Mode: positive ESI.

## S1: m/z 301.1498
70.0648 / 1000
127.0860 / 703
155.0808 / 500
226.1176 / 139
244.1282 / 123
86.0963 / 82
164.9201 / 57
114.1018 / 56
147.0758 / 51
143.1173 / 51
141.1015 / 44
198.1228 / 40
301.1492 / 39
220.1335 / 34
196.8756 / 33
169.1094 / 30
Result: Likely formula C12H20N4O5 ([M+H]+, ion C12H21N4O5+). RT = 10.1 min Collision energy 35.
Peak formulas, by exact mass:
m/z 70.0648 C4H8N+
m/z 86.0963 C5H12N+
m/z 114.1018 C5H12N3+ loss of C7H9NO5
m/z 127.0860 C6H11N2O+ loss of C6H10N2O4
m/z 141.1015 C7H13N2O+ loss of C5H8N2O4
m/z 143.1173 C7H15N2O+ loss of C5H6N2O4
m/z 147.0758 C5H11N2O3+ loss of C7H10N2O2
m/z 155.0808 C7H11N2O2+ loss of C5H10N2O3
m/z 198.1228 C9H16N3O2+ loss of C3H5NO3
m/z 226.1176 C10H16N3O3+ loss of C2H5NO2
m/z 244.1282 C10H18N3O4+ loss of C2H3NO
m/z 301.1492 precursor
Possible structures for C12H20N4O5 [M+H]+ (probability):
CC(NC(=O)C1CCCN1C(=O)CN)C(=O)NCC(=O)O (in silico): 0.14
other: 0.86

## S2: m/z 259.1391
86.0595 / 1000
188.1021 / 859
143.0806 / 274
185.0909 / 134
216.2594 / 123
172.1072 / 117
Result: Likely formula C10H18N4O4 ([M+H]+, ion C10H19N4O4+). Likely class: Carboxylic acids and derivatives. RT = 10.5 min Collision energy 35.
Peak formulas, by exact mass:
m/z 86.0595 C4H8NO+ loss of C6H11N3O3
m/z 143.0806 C6H11N2O2+ loss of C4H8N2O2
m/z 172.1072 C7H14N3O2+ loss of C3H5NO2
m/z 185.0909 C8H13N2O3+ loss of C2H6N2O
m/z 188.1021 C7H14N3O3+ loss of C3H5NO
Possible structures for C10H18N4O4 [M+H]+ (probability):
CC(N)C(=O)N1CC(O)CC1C(=O)NCC(N)=O (in silico): 0.23
other: 0.77

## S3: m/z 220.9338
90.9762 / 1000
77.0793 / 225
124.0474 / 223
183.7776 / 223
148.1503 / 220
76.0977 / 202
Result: Not annotated. RT = 10.6 min Collision energy 35.

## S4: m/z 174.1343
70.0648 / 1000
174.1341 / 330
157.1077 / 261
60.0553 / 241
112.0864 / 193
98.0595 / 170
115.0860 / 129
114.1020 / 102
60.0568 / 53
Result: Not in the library, but it fragments like Arginine (N=C(N)NCCCC(N)C(=O)O) offset by -0.9840 = +HN -O. So [M+H]+ of C6H15N5O. Likely change: O replaced by NH (such as acid to amide). Treat the relationship as a lead only. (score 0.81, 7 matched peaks). RT = 12.0 min Collision energy 35.
Peak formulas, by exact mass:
m/z 70.0648 C4H8N+ loss of C2H8N4O
m/z 112.0864 C5H10N3+ loss of CH6N2O
m/z 114.1020 C5H12N3+ loss of CH4N2O
m/z 115.0860 C5H11N2O+ loss of CH5N3
m/z 157.1077 C6H13N4O+ loss of NH3
m/z 174.1341 precursor

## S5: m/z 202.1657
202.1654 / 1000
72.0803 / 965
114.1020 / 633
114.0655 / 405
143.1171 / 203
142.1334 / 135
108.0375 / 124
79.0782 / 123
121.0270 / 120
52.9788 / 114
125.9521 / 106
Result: Likely formula C8H19N5O ([M+H]+, ion C8H20N5O+). RT = 10.9 min Collision energy 35.
Peak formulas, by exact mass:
m/z 72.0803 C4H10N+ loss of C4H10N4O
m/z 114.0655 C4H8N3O+ loss of C4H12N2
m/z 114.1020 C5H12N3+ loss of C3H8N2O
m/z 142.1334 C7H16N3+ loss of CH4N2O
m/z 143.1171 C7H15N2O+ loss of CH5N3
m/z 202.1654 precursor
Possible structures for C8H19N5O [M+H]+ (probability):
N=C(N)NCCCCNC(=O)CCN (in silico): 0.06
2-amino-N-[4-(diaminomethylideneamino)butyl]propanamide, CC(N)C(=O)NCCCCN=C(N)N (in silico): 0.04
CNCC(=O)NCCCCNC(=N)N (in silico): 0.04
other: 0.86

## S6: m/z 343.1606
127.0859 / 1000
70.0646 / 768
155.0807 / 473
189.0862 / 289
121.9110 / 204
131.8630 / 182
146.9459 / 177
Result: Likely formula C14H22N4O6 ([M+H]+, ion C14H23N4O6+). RT = 10.9 min Collision energy 35.
Peak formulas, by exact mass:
m/z 70.0646 C4H8N+
m/z 127.0859 C6H11N2O+
m/z 155.0807 C7H11N2O2+ loss of C7H12N2O4
m/z 189.0862 C7H13N2O4+ loss of C7H10N2O2
Possible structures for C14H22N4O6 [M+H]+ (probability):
NCC(=O)N1CCCC1C(=O)N1CC(O)CC1C(=O)NCC(=O)O (in silico): 0.20
other: 0.80

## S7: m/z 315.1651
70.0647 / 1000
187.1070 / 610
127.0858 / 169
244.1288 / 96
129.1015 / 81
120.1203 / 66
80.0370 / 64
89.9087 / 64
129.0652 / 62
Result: Likely formula C13H22N4O5 ([M+H]+, ion C13H23N4O5+). RT = 9.9 min Collision energy 35.
Peak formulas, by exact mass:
m/z 70.0647 C4H8N+
m/z 127.0858 C6H11N2O+ loss of C7H12N2O4
m/z 129.0652 C5H9N2O2+ loss of C8H14N2O3
m/z 129.1015 C6H13N2O+ loss of C7H10N2O4
m/z 187.1070 C8H15N2O3+ loss of C5H8N2O2
m/z 244.1288 C10H18N3O4+ loss of C3H5NO
Possible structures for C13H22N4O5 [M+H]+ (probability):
CC(N)C(=O)NCC(=O)N1CCCC1C(=O)NC(C)C(=O)O (in silico): 0.21
other: 0.79

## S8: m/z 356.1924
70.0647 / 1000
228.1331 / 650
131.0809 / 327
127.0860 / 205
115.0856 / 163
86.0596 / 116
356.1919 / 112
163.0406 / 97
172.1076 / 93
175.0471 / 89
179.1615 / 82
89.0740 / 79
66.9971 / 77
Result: Likely formula C15H25N5O5 ([M+H]+, ion C15H26N5O5+). Likely class: Polypeptides. RT = 10.5 min Collision energy 35.
Peak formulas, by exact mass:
m/z 70.0647 C4H8N+
m/z 86.0596 C4H8NO+
m/z 115.0856 C5H11N2O+
m/z 127.0860 C6H11N2O+
m/z 131.0809 C5H11N2O2+
m/z 172.1076 C7H14N3O2+ loss of C8H12N2O3
m/z 228.1331 C10H18N3O3+ loss of C5H8N2O2
m/z 356.1919 precursor

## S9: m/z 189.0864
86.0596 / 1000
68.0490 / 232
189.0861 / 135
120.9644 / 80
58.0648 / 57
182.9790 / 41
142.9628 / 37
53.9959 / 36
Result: Likely formula C7H12N2O4 ([M+H]+, ion C7H13N2O4+). RT = 10.5 min Collision energy 35.
Peak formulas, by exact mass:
m/z 58.0648 C3H8N+ loss of C4H5NO4
m/z 68.0490 C4H6N+ loss of C3H7NO4
m/z 86.0596 C4H8NO+ loss of C3H5NO3
m/z 189.0861 precursor
Possible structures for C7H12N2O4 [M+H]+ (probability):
O=C(O)CNC(=O)C1CC(O)CN1: 0.46
other: 0.54

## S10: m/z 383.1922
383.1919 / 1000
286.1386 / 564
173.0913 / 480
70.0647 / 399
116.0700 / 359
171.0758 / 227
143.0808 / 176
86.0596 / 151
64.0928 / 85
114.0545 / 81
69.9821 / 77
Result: Likely formula C17H26N4O6 ([M+H]+, ion C17H27N4O6+). RT = 10.3 min Collision energy 35.
Peak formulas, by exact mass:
m/z 70.0647 C4H8N+
m/z 86.0596 C4H8NO+
m/z 114.0545 C5H8NO2+
m/z 116.0700 C5H10NO2+
m/z 143.0808 C6H11N2O2+
m/z 171.0758 C7H11N2O3+
m/z 173.0913 C7H13N2O3+
m/z 286.1386 C12H20N3O5+ loss of C5H7NO
m/z 383.1919 precursor
Possible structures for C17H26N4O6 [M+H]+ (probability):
O=C(O)C1CCCN1C(=O)CNC(=O)C1CC(O)CN1C(=O)C1CCCN1 (in silico): 0.20
other: 0.80

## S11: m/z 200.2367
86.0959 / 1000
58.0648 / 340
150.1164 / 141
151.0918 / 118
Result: Composition C13H30N+; not identified further. RT = 11.9 min Collision energy 35.
Peak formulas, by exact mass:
m/z 58.0648 C3H8N+ loss of C10H22
m/z 86.0959 C5H12N+ loss of C8H18

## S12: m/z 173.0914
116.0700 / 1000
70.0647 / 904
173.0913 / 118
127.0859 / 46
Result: Composition C7H13N2O3+; not identified further. Likely class: Carboxylic acids and derivatives. May be an in-source fragment. RT = 10.3 min Collision energy 35.
Peak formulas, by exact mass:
m/z 70.0647 C4H8N+ loss of C3H5NO3
m/z 116.0700 C5H10NO2+ loss of C2H3NO
m/z 127.0859 C6H11N2O+ loss of CH2O2
m/z 173.0913 precursor

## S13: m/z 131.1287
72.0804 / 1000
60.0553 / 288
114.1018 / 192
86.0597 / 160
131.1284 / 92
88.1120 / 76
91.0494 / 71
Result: C5H14N4, seen as [M+H]+; assigned to Agmatine, N=C(N)NCCCCN. RT = 11.0 min Collision energy 35.
Peak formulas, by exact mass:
m/z 72.0804 C4H10N+ (*CCCCN)
m/z 114.1018 C5H12N3+ loss of NH3
m/z 131.1284 precursor
Possible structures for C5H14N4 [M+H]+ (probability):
Agmatine, N=C(N)NCCCCN: 0.93
other: 0.07

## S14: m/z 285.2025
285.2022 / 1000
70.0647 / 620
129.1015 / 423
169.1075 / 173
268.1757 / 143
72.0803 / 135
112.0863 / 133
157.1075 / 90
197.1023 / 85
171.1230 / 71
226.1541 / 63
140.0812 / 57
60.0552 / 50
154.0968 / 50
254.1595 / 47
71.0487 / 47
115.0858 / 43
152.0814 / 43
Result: Likely formula C12H24N6O2 ([M+H]+, ion C12H25N6O2+). Likely class: Carboxylic acids and derivatives. RT = 10.7 min Collision energy 35.
Peak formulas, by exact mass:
m/z 70.0647 C4H8N+
m/z 71.0487 C4H7O+
m/z 72.0803 C4H10N+
m/z 112.0863 C5H10N3+ loss of C7H15N3O2
m/z 115.0858 C5H11N2O+ loss of C7H14N4O
m/z 129.1015 C6H13N2O+ loss of C6H12N4O
m/z 140.0812 C6H10N3O+ loss of C6H15N3O
m/z 152.0814 C7H10N3O+ loss of C5H15N3O
m/z 154.0968 C7H12N3O+ loss of C5H13N3O
m/z 157.1075 C6H13N4O+ loss of C6H12N2O
m/z 169.1075 C7H13N4O+ loss of C5H12N2O
m/z 171.1230 C7H15N4O+ loss of C5H10N2O
m/z 197.1023 C8H13N4O2+ loss of C4H12N2
m/z 226.1541 C11H20N3O2+ loss of CH5N3
m/z 254.1595 C11H20N5O2+ loss of CH5N
m/z 268.1757 C12H22N5O2+ loss of NH3
m/z 285.2022 precursor
Possible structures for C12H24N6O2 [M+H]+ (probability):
NC(N)=NCCCC(N)C(=O)NCC(=O)N1CCCC1 (in silico): 0.22
other: 0.78

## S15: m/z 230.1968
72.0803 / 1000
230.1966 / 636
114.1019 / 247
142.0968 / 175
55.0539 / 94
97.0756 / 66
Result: Likely formula C10H23N5O ([M+H]+, ion C10H24N5O+). RT = 10.1 min Collision energy 35.
Peak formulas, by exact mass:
m/z 55.0539 C4H7+ loss of C6H17N5O
m/z 72.0803 C4H10N+ loss of C6H14N4O
m/z 97.0756 C5H9N2+ loss of C5H15N3O
m/z 114.1019 C5H12N3+ loss of C5H12N2O
m/z 142.0968 C6H12N3O+ loss of C4H12N2
m/z 230.1966 precursor
Possible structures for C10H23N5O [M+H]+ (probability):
CC(C)C(N)C(=O)NCCCCNC(=N)N (in silico): 0.15
CC(C)C(NC(=O)C(N)CCCN)C(=N)N: 0.04
N=C(NCCCCN)NCCCCNC=O (in silico): 0.03
other: 0.78

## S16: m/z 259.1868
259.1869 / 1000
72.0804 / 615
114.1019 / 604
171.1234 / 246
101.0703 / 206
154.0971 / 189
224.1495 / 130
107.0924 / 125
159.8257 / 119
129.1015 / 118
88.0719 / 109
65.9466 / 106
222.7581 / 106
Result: Likely formula C10H22N6O2 ([M+H]+, ion C10H23N6O2+). RT = 11.2 min Collision energy 35.
Peak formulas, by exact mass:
m/z 72.0804 C4H10N+ loss of C6H13N5O2
m/z 101.0703 C4H9N2O+ loss of C6H14N4O
m/z 114.1019 C5H12N3+ loss of C5H11N3O2
m/z 129.1015 C6H13N2O+ loss of C4H10N4O
m/z 154.0971 C7H12N3O+ loss of C3H11N3O
m/z 171.1234 C7H15N4O+ loss of C3H8N2O
m/z 224.1495 C10H18N5O+ loss of H2O + NH3
m/z 259.1869 precursor
Possible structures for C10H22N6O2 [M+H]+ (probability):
CC(N)C(=O)NCC(=O)NCCCCN=C(N)N (in silico): 0.19
other: 0.81

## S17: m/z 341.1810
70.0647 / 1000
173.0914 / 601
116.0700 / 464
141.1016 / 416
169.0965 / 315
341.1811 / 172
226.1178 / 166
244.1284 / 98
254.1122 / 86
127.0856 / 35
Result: Likely formula C15H24N4O5 ([M+H]+, ion C15H25N4O5+). Likely class: Polypeptides. RT = 9.8 min Collision energy 35.
Peak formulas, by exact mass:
m/z 70.0647 C4H8N+
m/z 116.0700 C5H10NO2+
m/z 141.1016 C7H13N2O+
m/z 169.0965 C8H13N2O2+ loss of C7H12N2O3
m/z 173.0914 C7H13N2O3+ loss of C8H12N2O2
m/z 226.1178 C10H16N3O3+ loss of C5H9NO2
m/z 244.1284 C10H18N3O4+ loss of C5H7NO
m/z 254.1122 C11H16N3O4+ loss of C4H9NO
m/z 341.1811 precursor
Possible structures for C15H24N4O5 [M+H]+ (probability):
CC(NC(=O)C1CCCN1)C(=O)NCC(=O)N1CCCC1C(=O)O (in silico): 0.23
other: 0.77

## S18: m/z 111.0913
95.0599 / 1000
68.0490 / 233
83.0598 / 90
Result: Composition C6H11N2+; not identified further. RT = 10.8 min Collision energy 35.
Peak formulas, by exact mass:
m/z 68.0490 C4H6N+ loss of C2H5N
m/z 83.0598 C4H7N2+ loss of C2H4
m/z 95.0599 C5H7N2+ loss of CH4

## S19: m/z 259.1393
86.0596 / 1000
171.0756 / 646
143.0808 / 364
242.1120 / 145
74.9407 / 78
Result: Likely formula C10H18N4O4 ([M+H]+, ion C10H19N4O4+). Likely class: Carboxylic acids and derivatives. RT = 9.9 min Collision energy 35.
Peak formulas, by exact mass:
m/z 86.0596 C4H8NO+ loss of C6H11N3O3
m/z 143.0808 C6H11N2O2+ loss of C4H8N2O2
m/z 171.0756 C7H11N2O3+ loss of C3H8N2O
m/z 242.1120 C10H16N3O4+ loss of NH3
Possible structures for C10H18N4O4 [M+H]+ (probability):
CC(NC(=O)C1CC(O)CN1C(=O)CN)C(N)=O (in silico): 0.14
CC(NC(=O)CNC(=O)C1CC(O)CN1)C(N)=O (in silico): 0.04
other: 0.82

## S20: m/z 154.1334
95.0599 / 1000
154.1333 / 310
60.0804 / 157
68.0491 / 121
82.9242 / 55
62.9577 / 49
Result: Composition C8H16N3+; not identified further. May be an in-source fragment. RT = 10.7 min Collision energy 35.
Peak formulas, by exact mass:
m/z 60.0804 C3H10N+ loss of C5H6N2
m/z 68.0491 C4H6N+ loss of C4H10N2
m/z 95.0599 C5H7N2+ loss of C3H9N
m/z 154.1333 precursor

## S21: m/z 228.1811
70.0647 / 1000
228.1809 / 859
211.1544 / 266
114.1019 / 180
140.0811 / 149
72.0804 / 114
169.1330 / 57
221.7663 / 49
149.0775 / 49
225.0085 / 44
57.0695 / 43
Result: Likely formula C10H21N5O ([M+H]+, ion C10H22N5O+). RT = 10.3 min Collision energy 35.
Peak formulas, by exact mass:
m/z 57.0695 C4H9+ loss of C6H13N5O
m/z 70.0647 C4H8N+ loss of C6H14N4O
m/z 72.0804 C4H10N+ loss of C6H12N4O
m/z 114.1019 C5H12N3+ loss of C5H10N2O
m/z 140.0811 C6H10N3O+ loss of C4H12N2
m/z 169.1330 C9H17N2O+ loss of CH5N3
m/z 211.1544 C10H19N4O+ loss of NH3
m/z 228.1809 precursor
Possible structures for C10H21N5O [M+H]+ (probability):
N=C(N)NCCCCNC(=O)C1CCCN1 (in silico): 0.16
other: 0.84

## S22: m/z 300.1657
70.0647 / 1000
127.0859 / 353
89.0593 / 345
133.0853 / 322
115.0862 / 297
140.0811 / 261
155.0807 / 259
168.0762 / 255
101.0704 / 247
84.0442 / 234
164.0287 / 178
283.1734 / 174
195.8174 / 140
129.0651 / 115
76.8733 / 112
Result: Likely formula C12H21N5O4 ([M+H]+, ion C12H22N5O4+). RT = 10.3 min Collision energy 35.
Peak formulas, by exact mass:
m/z 70.0647 C4H8N+
m/z 84.0442 C4H6NO+
m/z 89.0593 C4H9O2+
m/z 101.0704 C4H9N2O+ loss of C8H13N3O3
m/z 115.0862 C5H11N2O+ loss of C7H11N3O3
m/z 127.0859 C6H11N2O+ loss of C6H11N3O3
m/z 129.0651 C5H9N2O2+ loss of C7H13N3O2
m/z 133.0853 C6H13O3+ loss of C6H9N5O
m/z 140.0811 C6H10N3O+ loss of C6H12N2O3
m/z 155.0807 C7H11N2O2+ loss of C5H11N3O2
m/z 168.0762 C7H10N3O2+ loss of C5H12N2O2
Possible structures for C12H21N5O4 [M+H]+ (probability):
NC(=O)CCC(N)C(=O)NCC(=O)N1CCCC1C(N)=O (in silico): 0.14
NCC(=O)NC(CCC(N)=O)C(=O)N1CCCC1C(N)=O (in silico): 0.03
other: 0.83

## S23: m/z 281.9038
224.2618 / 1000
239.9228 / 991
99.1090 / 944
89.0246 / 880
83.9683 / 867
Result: Unassigned. RT = 11.5 min Collision energy 35.

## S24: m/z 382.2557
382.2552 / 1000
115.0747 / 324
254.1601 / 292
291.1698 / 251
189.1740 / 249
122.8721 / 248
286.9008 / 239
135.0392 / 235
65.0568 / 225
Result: Unassigned. RT = 10.4 min Collision energy 35.

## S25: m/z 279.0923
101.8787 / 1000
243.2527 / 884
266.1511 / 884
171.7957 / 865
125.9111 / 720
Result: Unassigned. RT = 10.3 min Collision energy 35.

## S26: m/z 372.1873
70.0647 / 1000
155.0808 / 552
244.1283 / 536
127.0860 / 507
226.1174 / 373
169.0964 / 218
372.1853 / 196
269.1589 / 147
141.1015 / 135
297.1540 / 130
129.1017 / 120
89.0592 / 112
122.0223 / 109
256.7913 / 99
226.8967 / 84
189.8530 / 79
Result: Likely formula C15H25N5O6 ([M+H]+, ion C15H26N5O6+). RT = 10.0 min Collision energy 35.
Peak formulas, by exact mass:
m/z 70.0647 C4H8N+
m/z 89.0592 C4H9O2+
m/z 122.0223 C6H4NO2+
m/z 127.0860 C6H11N2O+
m/z 129.1017 C6H13N2O+
m/z 141.1015 C7H13N2O+
m/z 155.0808 C7H11N2O2+
m/z 169.0964 C8H13N2O2+
m/z 226.1174 C10H16N3O3+ loss of C5H10N2O3
m/z 244.1283 C10H18N3O4+ loss of C5H8N2O2
m/z 269.1589 C12H21N4O3+ loss of C3H5NO3
m/z 297.1540 C13H21N4O4+ loss of C2H5NO2
m/z 372.1853 precursor
Possible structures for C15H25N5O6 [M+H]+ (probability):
CC(N)C(=O)NCC(=O)N1CCCC1C(=O)NC(C)C(=O)NCC(=O)O (in silico): 0.21
other: 0.79

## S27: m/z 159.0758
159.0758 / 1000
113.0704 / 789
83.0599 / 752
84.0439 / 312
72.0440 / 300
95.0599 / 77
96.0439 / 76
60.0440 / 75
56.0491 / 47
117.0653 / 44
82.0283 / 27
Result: [M+H]+, C6H10N2O3, O=C(O)C1N=C(C)NCC1O, 5-hydroxyectoine [level 2]. RT = 10.2 min Collision energy 35.
Peak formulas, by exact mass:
m/z 56.0491 C3H6N+ loss of C3H5NO3
m/z 60.0440 C2H6NO+ loss of C4H5NO2
m/z 72.0440 C3H6NO+ loss of C3H5NO2
m/z 83.0599 C4H7N2+ loss of C2H4O3
m/z 84.0439 C4H6NO+ loss of C2H5NO2
m/z 95.0599 C5H7N2+ loss of CH2O2 + H2O
m/z 96.0439 C5H6NO+ loss of CH5NO2
m/z 113.0704 C5H9N2O+ loss of CH2O2
m/z 117.0653 C4H9N2O2+ loss of C2H2O
m/z 159.0758 precursor

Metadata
Organism or sample type: Homo sapiens
Instrument: Obitrap ID-X Tribrid
Decomposition stage: Skeletonised
Method: HILIC, positive ESI, metabolomics
Clinical group: deceased body donor
Time: 790 days post-mortem
Material: tibial bone
Study: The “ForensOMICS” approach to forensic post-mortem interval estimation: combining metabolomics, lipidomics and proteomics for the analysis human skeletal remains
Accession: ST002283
